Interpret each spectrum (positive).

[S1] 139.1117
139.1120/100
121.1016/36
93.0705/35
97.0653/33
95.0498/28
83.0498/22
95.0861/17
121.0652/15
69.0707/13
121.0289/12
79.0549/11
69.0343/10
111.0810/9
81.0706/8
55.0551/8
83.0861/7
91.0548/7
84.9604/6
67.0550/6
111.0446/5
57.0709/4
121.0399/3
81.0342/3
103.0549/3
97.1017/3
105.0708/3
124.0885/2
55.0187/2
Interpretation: Ion formula C9H15O+; adduct and structure open. It comes off at 781 s.

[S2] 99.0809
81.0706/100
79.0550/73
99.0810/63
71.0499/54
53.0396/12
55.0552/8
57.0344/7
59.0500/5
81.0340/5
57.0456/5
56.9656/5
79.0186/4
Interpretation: Ion formula C6H11O+; adduct and structure open. It comes off at 783 s.

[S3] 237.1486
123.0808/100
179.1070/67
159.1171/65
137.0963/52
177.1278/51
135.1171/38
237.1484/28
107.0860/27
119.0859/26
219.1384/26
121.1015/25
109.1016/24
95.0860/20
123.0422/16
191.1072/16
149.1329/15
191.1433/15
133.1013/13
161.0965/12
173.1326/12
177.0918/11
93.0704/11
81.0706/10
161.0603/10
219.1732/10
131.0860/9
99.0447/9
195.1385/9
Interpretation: Ion formula C14H21O3+; adduct and structure open. It comes off at 786 s.

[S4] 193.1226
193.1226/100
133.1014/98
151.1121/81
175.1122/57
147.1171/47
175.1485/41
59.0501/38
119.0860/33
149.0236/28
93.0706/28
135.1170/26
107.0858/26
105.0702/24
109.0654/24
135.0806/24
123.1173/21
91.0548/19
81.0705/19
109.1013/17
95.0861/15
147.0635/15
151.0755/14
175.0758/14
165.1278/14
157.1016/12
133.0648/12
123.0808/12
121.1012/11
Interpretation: Ion formula C12H17O2+; adduct and structure open. It comes off at 783 s.

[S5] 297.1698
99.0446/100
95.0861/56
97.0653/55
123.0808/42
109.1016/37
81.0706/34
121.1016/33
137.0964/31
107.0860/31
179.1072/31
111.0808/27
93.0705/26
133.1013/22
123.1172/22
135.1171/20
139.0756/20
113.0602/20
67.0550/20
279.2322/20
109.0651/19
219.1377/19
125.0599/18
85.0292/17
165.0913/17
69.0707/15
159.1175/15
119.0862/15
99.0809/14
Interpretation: Ion formula C16H25O5+; adduct and structure open. It comes off at 787 s.

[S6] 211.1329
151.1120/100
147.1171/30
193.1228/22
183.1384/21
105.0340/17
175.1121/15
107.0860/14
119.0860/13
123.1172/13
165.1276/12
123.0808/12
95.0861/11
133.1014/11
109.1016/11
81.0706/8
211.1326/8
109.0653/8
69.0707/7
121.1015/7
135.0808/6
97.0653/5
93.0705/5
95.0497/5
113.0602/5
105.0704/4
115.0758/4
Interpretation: Likely formula C12H18O3 ([M+H]+, ion C12H19O3+). It comes off at 786 s.

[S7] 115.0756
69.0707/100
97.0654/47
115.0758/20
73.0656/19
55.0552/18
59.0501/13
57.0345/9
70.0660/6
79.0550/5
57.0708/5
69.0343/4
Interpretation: Level 3: related to the [M+H]+ ion of Mevalolactone, CC1(O)CCOC(=O)C1, with -O (-15.9949 Da). So [M+H]+ of C6H10O2. Probably one oxygen fewer (a deoxy form); the site is not known. Treat the relationship as a lead only. It comes off at 787 s.

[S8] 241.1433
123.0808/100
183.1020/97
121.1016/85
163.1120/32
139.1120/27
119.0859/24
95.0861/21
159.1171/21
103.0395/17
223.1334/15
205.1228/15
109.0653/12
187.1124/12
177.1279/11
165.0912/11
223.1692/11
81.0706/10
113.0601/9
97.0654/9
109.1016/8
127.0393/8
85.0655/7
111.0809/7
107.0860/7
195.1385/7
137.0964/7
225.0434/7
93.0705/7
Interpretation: Likely formula C13H20O4 ([M+H]+, ion C13H21O4+). It comes off at 781 s.

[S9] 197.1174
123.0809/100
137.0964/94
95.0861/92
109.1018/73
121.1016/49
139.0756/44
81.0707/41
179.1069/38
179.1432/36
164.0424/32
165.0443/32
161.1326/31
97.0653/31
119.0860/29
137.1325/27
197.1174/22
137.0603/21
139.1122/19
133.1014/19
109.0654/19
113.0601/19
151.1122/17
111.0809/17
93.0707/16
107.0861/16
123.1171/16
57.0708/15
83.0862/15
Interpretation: Ion formula C11H17O3+; adduct and structure open. It comes off at 787 s.

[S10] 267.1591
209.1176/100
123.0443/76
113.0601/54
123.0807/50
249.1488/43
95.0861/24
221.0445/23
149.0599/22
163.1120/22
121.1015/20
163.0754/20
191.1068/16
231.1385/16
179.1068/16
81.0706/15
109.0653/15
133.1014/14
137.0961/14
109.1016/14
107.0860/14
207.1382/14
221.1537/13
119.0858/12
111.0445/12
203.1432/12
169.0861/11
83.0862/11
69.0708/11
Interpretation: Ion formula C15H23O4+; adduct and structure open. It comes off at 782 s.

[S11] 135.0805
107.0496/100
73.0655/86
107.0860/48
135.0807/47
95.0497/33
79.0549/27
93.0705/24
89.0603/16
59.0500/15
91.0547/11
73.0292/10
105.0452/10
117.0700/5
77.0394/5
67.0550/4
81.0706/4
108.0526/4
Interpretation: Ion formula C9H11O+; adduct and structure open. It comes off at 784 s.

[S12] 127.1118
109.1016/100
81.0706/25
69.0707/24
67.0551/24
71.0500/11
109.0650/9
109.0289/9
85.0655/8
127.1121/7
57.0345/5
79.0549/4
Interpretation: Ion formula C8H15O+; adduct and structure open. May be an in-source fragment. It comes off at 786 s.

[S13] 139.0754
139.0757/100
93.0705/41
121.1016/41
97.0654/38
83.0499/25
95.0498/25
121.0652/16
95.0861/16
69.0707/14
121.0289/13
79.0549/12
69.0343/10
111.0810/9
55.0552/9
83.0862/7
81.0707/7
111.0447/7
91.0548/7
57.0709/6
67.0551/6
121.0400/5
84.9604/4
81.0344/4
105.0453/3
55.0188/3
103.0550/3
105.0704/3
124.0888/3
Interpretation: Likely formula C8H10O2 ([M+H]+, ion C8H11O2+). It comes off at 781 s.

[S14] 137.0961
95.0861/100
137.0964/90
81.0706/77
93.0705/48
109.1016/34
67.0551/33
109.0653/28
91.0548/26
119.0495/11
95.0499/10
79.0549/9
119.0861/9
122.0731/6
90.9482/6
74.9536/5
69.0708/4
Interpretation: Ion formula C9H13O+; adduct and structure open. It comes off at 781 s.

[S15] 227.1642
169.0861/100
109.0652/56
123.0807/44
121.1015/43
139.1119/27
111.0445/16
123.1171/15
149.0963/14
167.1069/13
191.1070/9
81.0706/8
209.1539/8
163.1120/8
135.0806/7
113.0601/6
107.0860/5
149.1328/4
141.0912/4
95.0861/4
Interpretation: Ion formula C13H23O3+; adduct and structure open. It comes off at 781 s.

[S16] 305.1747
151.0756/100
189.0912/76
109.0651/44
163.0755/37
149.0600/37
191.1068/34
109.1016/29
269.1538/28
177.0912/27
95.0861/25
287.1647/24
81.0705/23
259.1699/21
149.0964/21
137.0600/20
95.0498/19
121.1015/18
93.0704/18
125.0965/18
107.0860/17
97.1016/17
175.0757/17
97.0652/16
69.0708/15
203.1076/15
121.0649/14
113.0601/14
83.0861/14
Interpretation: Ion formula C18H25O4+; adduct and structure open. It comes off at 784 s.

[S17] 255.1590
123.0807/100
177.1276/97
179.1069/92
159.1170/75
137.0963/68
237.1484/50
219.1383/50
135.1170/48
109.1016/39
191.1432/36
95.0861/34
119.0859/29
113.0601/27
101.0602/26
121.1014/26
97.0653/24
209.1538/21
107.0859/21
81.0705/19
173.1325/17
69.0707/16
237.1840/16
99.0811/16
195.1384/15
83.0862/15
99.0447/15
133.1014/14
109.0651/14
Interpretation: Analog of 7-methylidene-10-oxo-4-propan-2-ylundec-5-enoic acid (C=C(C=CC(CCC(=O)O)C(C)C)CCC(C)=O); mass difference +1.9793, +O -CH2. Likely C14H22O4, observed as [M+H]+. The link is tentative. It comes off at 786 s.

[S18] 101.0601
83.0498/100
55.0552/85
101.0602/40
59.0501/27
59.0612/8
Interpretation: Ion formula C5H9O2+; adduct and structure open. Likely class: Lactones. It comes off at 783 s.

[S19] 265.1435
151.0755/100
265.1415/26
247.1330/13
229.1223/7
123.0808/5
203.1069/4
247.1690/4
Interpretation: C15H20O4, [M+H]+: Gamma-CEHC or an isomer (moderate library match). Cc1c(O)cc2c(c1C)OC(C)(CCC(=O)O)CC2. It comes off at 782 s.

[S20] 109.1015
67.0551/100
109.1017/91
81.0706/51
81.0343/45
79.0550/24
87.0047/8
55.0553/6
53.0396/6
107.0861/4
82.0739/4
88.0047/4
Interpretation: Ion formula C8H13+; adduct and structure open. It comes off at 784 s.

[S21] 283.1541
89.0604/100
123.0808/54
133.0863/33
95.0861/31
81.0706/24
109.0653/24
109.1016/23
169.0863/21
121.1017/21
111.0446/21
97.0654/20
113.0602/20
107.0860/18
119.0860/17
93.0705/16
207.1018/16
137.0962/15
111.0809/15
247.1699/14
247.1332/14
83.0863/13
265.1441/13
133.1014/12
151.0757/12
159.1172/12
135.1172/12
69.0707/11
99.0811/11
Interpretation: Ion formula C15H23O5+; adduct and structure open. It comes off at 782 s.

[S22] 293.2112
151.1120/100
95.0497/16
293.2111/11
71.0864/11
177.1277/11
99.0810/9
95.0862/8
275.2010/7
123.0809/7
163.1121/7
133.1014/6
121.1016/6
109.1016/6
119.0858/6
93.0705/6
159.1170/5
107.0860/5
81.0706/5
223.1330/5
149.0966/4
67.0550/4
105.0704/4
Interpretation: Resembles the [M+H]+ spectrum of FA 18:3;O (m/z 295.2268); the precursor differs by -H2. Formula C18H28O3, [M+H]+. The link is tentative. It comes off at 786 s.

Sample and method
Organism or sample type: Mus musculus
Mass spectrometer: Q-Exactive
Study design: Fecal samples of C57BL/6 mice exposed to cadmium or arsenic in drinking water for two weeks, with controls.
This injection: method: nanoLC Q-Exactive positive DDA; time: 2 weeks exposure; strain: C57BL/6; medium: drinking water; material: feces
Project: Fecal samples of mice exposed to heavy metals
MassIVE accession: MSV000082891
